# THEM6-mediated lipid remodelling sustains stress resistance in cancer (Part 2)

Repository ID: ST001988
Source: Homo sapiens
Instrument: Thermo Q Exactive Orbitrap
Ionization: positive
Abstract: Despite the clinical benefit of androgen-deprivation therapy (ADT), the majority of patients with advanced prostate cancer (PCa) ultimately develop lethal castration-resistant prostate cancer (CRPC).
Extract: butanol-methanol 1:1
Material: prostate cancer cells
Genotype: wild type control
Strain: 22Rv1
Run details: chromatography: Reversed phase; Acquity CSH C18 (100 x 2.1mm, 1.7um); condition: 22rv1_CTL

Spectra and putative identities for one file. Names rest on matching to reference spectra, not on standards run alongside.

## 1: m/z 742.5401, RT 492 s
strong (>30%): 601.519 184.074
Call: Composition C41H77NO8P+; not identified further. Likely class: Glycerophospholipids.
Fragment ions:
  184.074: C5H15NO4P+
  601.519: C39H69O4+

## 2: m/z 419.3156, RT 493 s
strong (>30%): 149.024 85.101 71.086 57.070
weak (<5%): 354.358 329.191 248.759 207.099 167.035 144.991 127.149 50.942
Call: Precursor ion composition C26H43O4+; no structure assigned.
Fragment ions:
  57.070: C4H9+
  71.086: C5H11+
  85.101: C6H13+
  127.149: C9H19+
  149.024: C8H5O3+

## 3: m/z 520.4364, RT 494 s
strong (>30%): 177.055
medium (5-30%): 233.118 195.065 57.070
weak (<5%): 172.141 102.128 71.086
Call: Ion C32H58NO4+, likely [M+NH4]+ of C32H54O4; structure open.
Fragment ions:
  57.070: C4H9+
  177.055: C10H9O3+
  195.065: C10H11O4+
  233.118: C14H17O3+

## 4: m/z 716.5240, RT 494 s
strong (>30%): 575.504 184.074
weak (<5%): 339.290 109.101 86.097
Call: Composition C39H75NO8P+; not identified further. Likely class: Glycerophospholipids.
Fragment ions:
  184.074: C5H15NO4P+
  339.290: C21H39O3+
  575.504: C37H67O4+

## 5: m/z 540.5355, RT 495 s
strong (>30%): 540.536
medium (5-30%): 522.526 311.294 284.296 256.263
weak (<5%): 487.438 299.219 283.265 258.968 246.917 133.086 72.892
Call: Composition C34H70NO3+; not identified further.
Fragment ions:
  256.263: C16H34NO+
  283.265: C18H35O2+
  284.296: C18H38NO+
  311.294: C20H39O2+
  522.526: C34H68NO2+ loss of H2O
  540.536: C34H70NO3+ (precursor)

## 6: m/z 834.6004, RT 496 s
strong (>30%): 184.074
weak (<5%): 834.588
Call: phosphatidylcholine; PC 40:6; C48H84NO8P; [M+H]+.
Fragment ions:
  184.074: C5H15NO4P+

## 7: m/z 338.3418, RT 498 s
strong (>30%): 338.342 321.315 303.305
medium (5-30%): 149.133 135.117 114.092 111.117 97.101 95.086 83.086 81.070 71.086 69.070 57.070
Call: FA 22:1 amide, C22H43NO, [M+H]+ (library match). The chain is known only by its carbons and double bonds. Class: fatty acid amide.
Fragment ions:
  57.070: C4H9+
  69.070: C5H9+
  71.086: C5H11+
  81.070: C6H9+
  83.086: C6H11+
  95.086: C7H11+
  97.101: C7H13+
  111.117: C8H15+
  114.092: C6H12NO+
  135.117: C10H15+
  149.133: C11H17+
  303.305: C22H39+ loss of H2O + NH3
  321.315: C22H41O+ loss of NH3
  338.342: C22H44NO+ (precursor)

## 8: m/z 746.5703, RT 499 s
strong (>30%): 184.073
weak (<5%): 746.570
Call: [M+H]+ of PC 33:1, C41H80NO8P.
Fragment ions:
  184.073: C5H15NO4P+
  746.570: C41H81NO8P+ (precursor)

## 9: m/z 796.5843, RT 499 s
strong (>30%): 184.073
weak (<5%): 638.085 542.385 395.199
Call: Tentative composition C45H83NO8P+.
Fragment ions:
  184.073: C5H15NO4P+

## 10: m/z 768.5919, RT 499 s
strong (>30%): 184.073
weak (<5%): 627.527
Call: Level 3: PC O-36:4 | C44H82NO7P | [M+H]+. Sum composition; the individual chains are not resolved.
Fragment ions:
  184.073: C5H15NO4P+

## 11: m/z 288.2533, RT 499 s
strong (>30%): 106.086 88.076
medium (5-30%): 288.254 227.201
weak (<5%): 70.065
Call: [M+H]+ of C16H33NO3: Lauryl diethanolamide, CCCCCCCCCCCC(=O)N(CCO)CCO, or an isomer much like it. Likely class: Fatty Acyls.
Fragment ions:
  88.076: C4H10NO+
  106.086: C4H12NO2+
  227.201: C14H27O2+ loss of C2H7NO
  288.254: C16H34NO3+ (precursor)
Structure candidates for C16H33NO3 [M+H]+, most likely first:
  Lauryl diethanolamide, CCCCCCCCCCCC(=O)N(CCO)CCO: 16%
  none of these: 84%

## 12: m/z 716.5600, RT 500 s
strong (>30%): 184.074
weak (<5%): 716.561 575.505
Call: Ion C40H79NO7P+, likely [M+H]+ of C40H78NO7P; structure open. Likely class: Glycerophospholipids.
Fragment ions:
  184.074: C5H15NO4P+
  575.505: C37H67O4+
  716.561: C40H79NO7P+ (precursor)

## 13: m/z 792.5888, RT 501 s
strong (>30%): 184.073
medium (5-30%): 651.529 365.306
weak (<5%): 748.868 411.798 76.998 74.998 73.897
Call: ether phosphatidylcholine; PC O-38:6; C46H82NO7P; [M+H]+.
Fragment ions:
  184.073: C5H15NO4P+
  365.306: C23H41O3+

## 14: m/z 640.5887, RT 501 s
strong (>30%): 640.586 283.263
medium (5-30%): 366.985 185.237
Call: Composition C39H78NO5+; not identified further.
Fragment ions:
  283.263: C18H35O2+
  640.586: C39H78NO5+ (precursor)

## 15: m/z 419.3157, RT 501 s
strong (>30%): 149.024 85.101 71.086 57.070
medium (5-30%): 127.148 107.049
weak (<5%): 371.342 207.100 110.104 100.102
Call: The ion is best explained as C26H43O4+.
Fragment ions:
  57.070: C4H9+
  71.086: C5H11+
  85.101: C6H13+
  107.049: C7H7O+
  127.148: C9H19+
  149.024: C8H5O3+

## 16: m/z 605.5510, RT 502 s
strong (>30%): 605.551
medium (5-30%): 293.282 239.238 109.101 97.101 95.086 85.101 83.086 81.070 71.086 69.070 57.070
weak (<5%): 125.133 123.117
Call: Composition C39H73O4+; not identified further. Likely class: Glycerolipids.
Fragment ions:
  57.070: C4H9+
  69.070: C5H9+
  71.086: C5H11+
  81.070: C6H9+
  83.086: C6H11+
  85.101: C6H13+
  95.086: C7H11+
  97.101: C7H13+
  109.101: C8H13+
  123.117: C9H15+
  125.133: C9H17+
  239.238: C16H31O+
  605.551: C39H73O4+ (precursor)

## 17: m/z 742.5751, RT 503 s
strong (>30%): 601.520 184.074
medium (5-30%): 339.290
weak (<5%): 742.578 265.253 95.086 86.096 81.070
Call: Level 3: PC O-34:3 | C42H80NO7P | [M+H]+.
Fragment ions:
  184.074: C5H15NO4P+
  339.290: C21H39O3+
  601.520: C39H69O4+
  742.578: C42H81NO7P+ (precursor)

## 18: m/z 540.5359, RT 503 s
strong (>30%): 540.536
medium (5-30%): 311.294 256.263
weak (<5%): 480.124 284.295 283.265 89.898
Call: Composition C34H70NO3+; not identified further.
Fragment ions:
  256.263: C16H34NO+
  284.295: C18H38NO+
  311.294: C20H39O2+
  540.536: C34H70NO3+ (precursor)

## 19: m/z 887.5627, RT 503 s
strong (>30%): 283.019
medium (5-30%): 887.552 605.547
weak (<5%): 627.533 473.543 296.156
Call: Ion C45H85NaO13P+, likely [M+Na]+ of C45H85O13P; structure open. Likely class: Glycerophospholipids.
Fragment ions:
  283.019: C6H13NaO9P+
  605.547: C37H74NaO4+

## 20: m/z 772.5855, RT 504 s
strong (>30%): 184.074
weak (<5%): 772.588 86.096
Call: Ion C43H83NO8P+, likely [M+H]+ of C43H82NO8P; structure open. Likely class: Glycerophospholipids.
Fragment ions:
  184.074: C5H15NO4P+
  772.588: C43H83NO8P+ (precursor)

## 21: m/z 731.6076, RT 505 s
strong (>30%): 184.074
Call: Composition C41H84N2O6P+; not identified further. Likely class: Sphingolipids.
Fragment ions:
  184.074: C5H15NO4P+

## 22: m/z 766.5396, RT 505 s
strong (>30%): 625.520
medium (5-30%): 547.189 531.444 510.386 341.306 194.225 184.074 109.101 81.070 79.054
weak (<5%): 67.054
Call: Composition C43H77NO8P+; not identified further. Likely class: Glycerophospholipids.
Fragment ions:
  67.054: C5H7+
  79.054: C6H7+
  81.070: C6H9+
  109.101: C8H13+
  184.074: C5H15NO4P+
  341.306: C21H41O3+
  531.444: C34H59O4+
  625.520: C41H69O4+

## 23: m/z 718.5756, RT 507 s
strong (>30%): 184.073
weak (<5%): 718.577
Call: Ion C40H81NO7P+, likely [M+H]+ of C40H80NO7P; structure open. Likely class: Glycerophospholipids.
Fragment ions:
  184.073: C5H15NO4P+
  718.577: C40H81NO7P+ (precursor)

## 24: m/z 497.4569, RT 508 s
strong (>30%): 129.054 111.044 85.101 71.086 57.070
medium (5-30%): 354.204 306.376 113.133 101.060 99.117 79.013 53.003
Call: Composition C31H61O4+; not identified further. Likely class: Fatty Acyls.
Fragment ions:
  53.003: C3HO+
  57.070: C4H9+
  71.086: C5H11+
  85.101: C6H13+
  99.117: C7H15+
  101.060: C5H9O2+
  111.044: C6H7O2+
  113.133: C8H17+
  129.054: C6H9O3+

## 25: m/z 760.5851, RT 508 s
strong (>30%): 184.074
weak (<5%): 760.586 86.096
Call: Composition C42H83NO8P+; not identified further. Likely class: Glycerophospholipids.
Fragment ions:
  184.074: C5H15NO4P+
  760.586: C42H83NO8P+ (precursor)

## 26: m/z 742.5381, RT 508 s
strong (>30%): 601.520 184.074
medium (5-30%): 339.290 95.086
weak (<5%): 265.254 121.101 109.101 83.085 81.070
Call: Composition C41H77NO8P+; not identified further. Likely class: Glycerophospholipids.
Fragment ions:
  95.086: C7H11+
  109.101: C8H13+
  184.074: C5H15NO4P+
  339.290: C21H39O3+
  601.520: C39H69O4+

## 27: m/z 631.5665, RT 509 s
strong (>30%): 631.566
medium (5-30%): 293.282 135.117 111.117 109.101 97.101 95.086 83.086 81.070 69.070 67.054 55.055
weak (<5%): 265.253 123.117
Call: Tentative composition C41H75O4+.
Fragment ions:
  55.055: C4H7+
  67.054: C5H7+
  69.070: C5H9+
  81.070: C6H9+
  83.086: C6H11+
  95.086: C7H11+
  97.101: C7H13+
  109.101: C8H13+
  111.117: C8H15+
  123.117: C9H15+
  135.117: C10H15+
  265.253: C18H33O+
  631.566: C41H75O4+ (precursor)

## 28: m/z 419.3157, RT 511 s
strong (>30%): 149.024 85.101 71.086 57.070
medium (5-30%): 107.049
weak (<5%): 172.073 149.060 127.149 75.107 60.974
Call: Level 4: C26H43O4+.
Fragment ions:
  57.070: C4H9+
  71.086: C5H11+
  85.101: C6H13+
  107.049: C7H7O+
  127.149: C9H19+
  149.024: C8H5O3+
  149.060: C9H9O2+

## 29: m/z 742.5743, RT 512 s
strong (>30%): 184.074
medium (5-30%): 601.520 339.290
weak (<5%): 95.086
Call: Lipid: PC O-34:3 (C42H80NO7P, [M+H]+). Sum composition; the individual chains are not resolved.
Fragment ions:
  95.086: C7H11+
  184.074: C5H15NO4P+
  339.290: C21H39O3+
  601.520: C39H69O4+

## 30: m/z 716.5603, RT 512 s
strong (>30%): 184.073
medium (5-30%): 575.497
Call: ether phosphatidylcholine; PC O-32:2; C40H78NO7P; [M+H]+.
Fragment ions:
  184.073: C5H15NO4P+

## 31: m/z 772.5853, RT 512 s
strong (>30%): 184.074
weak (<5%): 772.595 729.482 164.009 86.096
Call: Composition C43H83NO8P+; not identified further. Likely class: Glycerophospholipids.
Fragment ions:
  184.074: C5H15NO4P+
  772.595: C43H83NO8P+ (precursor)

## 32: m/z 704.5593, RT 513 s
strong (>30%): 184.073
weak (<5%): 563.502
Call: Lipid: PC O-31:1 (C39H78NO7P, [M+H]+). Only the total of carbons and double bonds is known.
Fragment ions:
  184.073: C5H15NO4P+

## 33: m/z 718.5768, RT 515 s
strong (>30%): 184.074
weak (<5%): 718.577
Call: [M+H]+ of PC O-32:1, C40H80NO7P.
Fragment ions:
  184.074: C5H15NO4P+
  718.577: C40H81NO7P+ (precursor)
